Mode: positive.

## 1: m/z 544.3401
544.3414:100[C28H51NO7P+ (precursor)] 184.0737:71 104.1069:19[C5H14NO+] 542.3232:17 483.2498:11 124.9992:8[C2H6O4P+] 185.0757:5 526.3358:4 507.5052:4 258.1090:2 498.5073:2
Which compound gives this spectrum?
Fragments are those of a lysophosphatidylcholine. Mass fits LPC 20:4, C28H50NO7P, as [M+H]+. The chain is known only by its carbons and double bonds. Elutes at 4.2 min.

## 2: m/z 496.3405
184.0735:100[C5H15NO4P+] 496.3404:68[C24H51NO7P+ (precursor)] 185.0751:5 125.0005:5
Which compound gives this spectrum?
Ion formula C24H51NO7P+; adduct and structure open. Likely class: Glycerophospholipids. Elutes at 4.3 min.

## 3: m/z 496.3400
184.0734:100[C5H15NO4P+] 496.3403:71[C24H51NO7P+ (precursor)] 185.0754:5 125.0007:5
Which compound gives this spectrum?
Ion formula C24H51NO7P+; adduct and structure open. Likely class: Glycerophospholipids. Elutes at 4.3 min.

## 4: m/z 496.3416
184.0736:100[C5H15NO4P+] 496.3407:68[C24H51NO7P+ (precursor)] 185.0771:6
Best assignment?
Ion formula C24H51NO7P+; adduct and structure open. Likely class: Glycerophospholipids. Elutes at 4.3 min.

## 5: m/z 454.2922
313.2753:100 454.2920:95[C21H45NO7P+ (precursor)] 436.2812:35[C21H43NO6P+] 314.2763:19 282.2787:16[C18H36NO+] 155.0109:7[C3H8O5P+] 132.9693:5 225.8802:5 394.2349:5[C18H37NO6P+] 173.0218:5 359.2547:5 233.9809:5 282.9341:5 399.0340:4
Identity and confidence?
lysophosphatidylethanolamine; LPE 16:0; C21H44NO7P; [M+H]+. Elutes at 4.4 min.

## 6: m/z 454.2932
313.2728:100[C19H37O3+] 454.2906:69[C21H45NO7P+ (precursor)] 282.2908:13 314.2753:11 432.7997:10 436.2741:9 283.2766:8 437.2915:8 313.6707:6 436.3036:6 313.2382:6[C18H33O4+] 438.2878:6 391.2197:6 208.9285:5
Best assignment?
Level 3: LPE 16:0 | C21H44NO7P | [M+H]+. Elutes at 4.4 min.

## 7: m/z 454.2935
313.2743:100[C19H37O3+] 454.2912:89[C21H45NO7P+ (precursor)] 198.0522:24[C5H13NO5P+] 393.2375:22[C19H38O6P+] 282.2782:19[C18H36NO+] 371.6570:17 411.0775:17 436.3074:15 115.0331:14 305.9128:14 313.6670:14 277.1438:14 104.1085:13 214.0205:13
Identity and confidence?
LPE 16:0, C21H44NO7P, [M+H]+; lysophosphatidylethanolamine by its class-specific fragments. Elutes at 4.4 min.

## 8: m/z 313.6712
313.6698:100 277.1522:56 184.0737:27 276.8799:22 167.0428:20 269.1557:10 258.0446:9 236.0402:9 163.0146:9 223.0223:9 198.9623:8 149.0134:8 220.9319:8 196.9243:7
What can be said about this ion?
No annotation. Elutes at 4.5 min.

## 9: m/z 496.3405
496.3397:100[C24H51NO7P+ (precursor)] 184.0737:74 104.1068:20[C5H14NO+] 125.0002:8[C2H6O4P+] 478.3297:5[C24H49NO6P+] 313.2728:4[C19H37O3+] 86.0968:4[C5H12N+] 185.0792:4 258.1087:2
Which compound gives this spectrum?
lysophosphatidylcholine; LPC 16:0; C24H50NO7P; [M+H]+. Elutes at 4.6 min.

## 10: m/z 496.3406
496.3393:100[C24H51NO7P+ (precursor)] 184.0735:64[C5H15NO4P+] 104.1072:18[C5H14NO+] 125.0000:7[C2H6O4P+] 478.3321:5 258.1115:3 313.2746:3 185.0761:3 86.0969:2
What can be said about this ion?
Level 3: LPC 16:0 | C24H50NO7P | [M+H]+. Elutes at 4.6 min.

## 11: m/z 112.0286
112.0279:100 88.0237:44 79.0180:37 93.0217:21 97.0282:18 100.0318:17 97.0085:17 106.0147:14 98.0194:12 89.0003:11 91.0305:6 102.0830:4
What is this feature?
No annotation. Elutes at 4.6 min.

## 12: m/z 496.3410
496.3410:100[C24H51NO7P+ (precursor)] 184.0738:78 104.1067:16[C5H14NO+] 124.9982:5 313.2723:4[C19H37O3+] 185.0802:4[C9H13O4+] 258.1108:4 86.0983:3
Which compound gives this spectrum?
lysophosphatidylcholine; LPC 16:0; C24H50NO7P; [M+H]+. Elutes at 4.6 min.

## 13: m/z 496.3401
496.3401:100[C24H51NO7P+ (precursor)] 184.0743:64[C12H10NO+] 104.1060:24[C5H14NO+] 125.0019:4 478.3320:4 86.0959:2 313.2783:2 185.0752:2
Which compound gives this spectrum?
[M+H]+ of LPC 16:0, C24H50NO7P (rule-based lipid annotation). Elutes at 4.7 min.

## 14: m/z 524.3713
184.0733:100[C5H15NO4P+] 524.3722:71[C26H55NO7P+ (precursor)] 185.0753:9 125.0005:3
Best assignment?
Ion formula C26H55NO7P+; adduct and structure open. Likely class: Glycerophospholipids. Elutes at 5.2 min.

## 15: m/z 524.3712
184.0729:100[C5H15NO4P+] 524.3703:75[C26H55NO7P+ (precursor)] 185.0765:5 125.0016:4
Identity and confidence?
Ion formula C26H55NO7P+; adduct and structure open. Likely class: Glycerophospholipids. Elutes at 5.3 min.

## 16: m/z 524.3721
524.3715:100[C26H55NO7P+ (precursor)] 184.0740:44[C12H10NO+] 104.1070:14[C5H14NO+] 125.0004:4[C2H6O4P+] 506.3593:3[C26H53NO6P+] 185.0766:3 341.3057:2 258.1116:2
What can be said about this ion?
LPC 18:0, C26H54NO7P, [M+H]+; lysophosphatidylcholine by its class-specific fragments. Elutes at 5.4 min.

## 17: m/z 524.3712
524.3719:100[C26H55NO7P+ (precursor)] 184.0737:44 104.1068:13[C5H14NO+] 124.9997:3[C2H6O4P+] 506.3583:3[C26H53NO6P+] 185.0763:3 341.3066:1
What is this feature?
Fragments are those of a lysophosphatidylcholine. Mass fits LPC 18:0, C26H54NO7P, as [M+H]+. Elutes at 5.4 min.

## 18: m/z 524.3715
524.3727:100[C26H55NO7P+ (precursor)] 184.0736:68[C5H15NO4P+] 104.1073:21[C5H14NO+] 125.0005:7 506.3598:4[C26H53NO6P+] 185.0767:3 341.3058:3 86.0961:3 258.1113:2
What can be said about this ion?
lysophosphatidylcholine; LPC 18:0; C26H54NO7P; [M+H]+. Elutes at 5.5 min.

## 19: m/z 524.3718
524.3704:100[C26H55NO7P+ (precursor)] 184.0736:70[C5H15NO4P+] 104.1074:19[C5H14NO+] 185.0781:4 506.3543:4 125.0022:4 341.3055:4[C21H41O3+] 258.1117:2 86.0965:2
Best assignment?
Lipid: LPC 18:0 (C26H54NO7P, [M+H]+). Elutes at 5.5 min.

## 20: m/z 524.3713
524.3728:100[C26H55NO7P+ (precursor)] 184.0733:65[C5H15NO4P+] 104.1062:16[C5H14NO+] 185.0758:5 506.3601:4[C26H53NO6P+] 125.0011:3 341.3122:3 258.1067:2
What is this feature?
Fragments are those of a lysophosphatidylcholine. Mass fits LPC 18:0, C26H54NO7P, as [M+H]+. Elutes at 5.6 min.

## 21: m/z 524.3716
524.3717:100[C26H55NO7P+ (precursor)] 184.0741:75[C12H10NO+] 104.1065:22[C5H14NO+] 506.3622:5 185.0757:3 125.0013:3 258.1107:3 86.0965:2 341.3039:2
Annotation?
Fragments are those of a lysophosphatidylcholine. Mass fits LPC 18:0, C26H54NO7P, as [M+H]+. Elutes at 5.6 min.

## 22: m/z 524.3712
524.3719:100[C26H55NO7P+ (precursor)] 184.0731:66[C5H15NO4P+] 104.1060:19[C5H14NO+] 124.9987:7[C2H6O4P+] 185.0748:5 506.3650:2
Which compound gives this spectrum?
lysophosphatidylcholine; LPC 18:0; C26H54NO7P; [M+H]+. Elutes at 5.6 min.

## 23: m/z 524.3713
524.3715:100[C26H55NO7P+ (precursor)] 184.0743:74[C12H10NO+] 104.1080:17 125.0013:7 185.0755:5 506.3475:4 507.3719:3 258.1153:2
Which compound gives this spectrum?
LPC 18:0, C26H54NO7P, [M+H]+; lysophosphatidylcholine by its class-specific fragments. Elutes at 5.7 min.

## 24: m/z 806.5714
184.0726:100[C5H15NO4P+] 806.5760:39 185.0757:11 275.0081:7[C13H8O5P+] 682.0704:7 281.1326:7[C22H17+] 641.6718:6 422.3120:6 473.3584:6[C30H49O4+] 493.1991:6 789.7653:6 742.0258:5 184.0403:5 283.1869:5
Annotation?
phosphatidylcholine; PC 38:6; C46H80NO8P; [M+H]+. Elutes at 5.7 min.

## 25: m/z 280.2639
280.2640:100[C18H34NO+ (precursor)] 263.2367:53[C18H31O+] 245.2272:22 95.0856:9[C7H11+] 142.1248:7 109.1023:7 264.2417:6 165.1648:6 81.0704:6[C6H9+] 119.0863:6 83.0867:6 97.1015:5[C7H13+] 246.2299:5 128.1073:5[C7H14NO+]
Which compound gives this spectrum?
Ion formula C18H34NO+; adduct and structure open. Elutes at 6.0 min.

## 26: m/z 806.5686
184.0728:100[C5H15NO4P+] 806.5661:37[C46H81NO8P+ (precursor)] 124.9996:6[C2H6O4P+] 185.0785:4 804.5930:4
Best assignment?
Lipid: PC 38:6 (C46H80NO8P, [M+H]+). Elutes at 6.0 min.

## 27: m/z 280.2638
280.2638:100[C18H34NO+ (precursor)] 263.2368:52[C18H31O+] 245.2257:21[C18H29+] 123.1163:19[C9H15+] 175.1454:15 264.2401:12 165.1625:11[C12H21+] 81.0682:11 179.1781:11[C13H23+] 198.1819:9 100.0763:8[C5H10NO+] 147.1195:8 163.1496:7 151.1484:7[C11H19+]
What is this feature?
Ion formula C18H34NO+; adduct and structure open. Elutes at 6.0 min.

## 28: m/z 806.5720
184.0742:100[C12H10NO+] 806.5623:27 185.0785:16 647.4515:4 229.0848:4 105.8878:4 799.0003:4 124.9940:3 608.9387:3 302.1029:3 353.6984:3 804.5605:3 547.8163:3
What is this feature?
Lipid: PC 38:6 (C46H80NO8P, [M+H]+). Elutes at 6.2 min.

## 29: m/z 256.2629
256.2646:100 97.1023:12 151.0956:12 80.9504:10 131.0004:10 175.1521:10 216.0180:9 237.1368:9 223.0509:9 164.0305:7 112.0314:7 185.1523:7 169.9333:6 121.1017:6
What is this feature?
Not annotated. Elutes at 6.4 min.

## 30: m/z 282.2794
282.2793:100[C18H36NO+ (precursor)] 265.2523:10[C18H33O+] 247.2424:7[C18H31+] 97.1012:4[C7H13+] 83.0847:3[C6H11+] 111.1161:3[C8H15+] 135.1163:3[C10H15+] 121.1021:2 114.0914:2[C6H12NO+] 95.0846:2[C7H11+] 149.1326:2[C11H17+] 109.1010:2[C8H13+] 128.1076:2 111.0799:2[C7H11O+]
What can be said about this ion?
Ion formula C18H36NO+; adduct and structure open. Likely class: Fatty Acyls. Elutes at 6.8 min.

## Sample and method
Species: Mus musculus
MS platform: Bruker impact HD (Q-TOF)
Time: embryonic day 15.5
Title: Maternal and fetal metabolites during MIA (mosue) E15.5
Keywords: pregnancy, microbiome, fetomaternal, E15.5
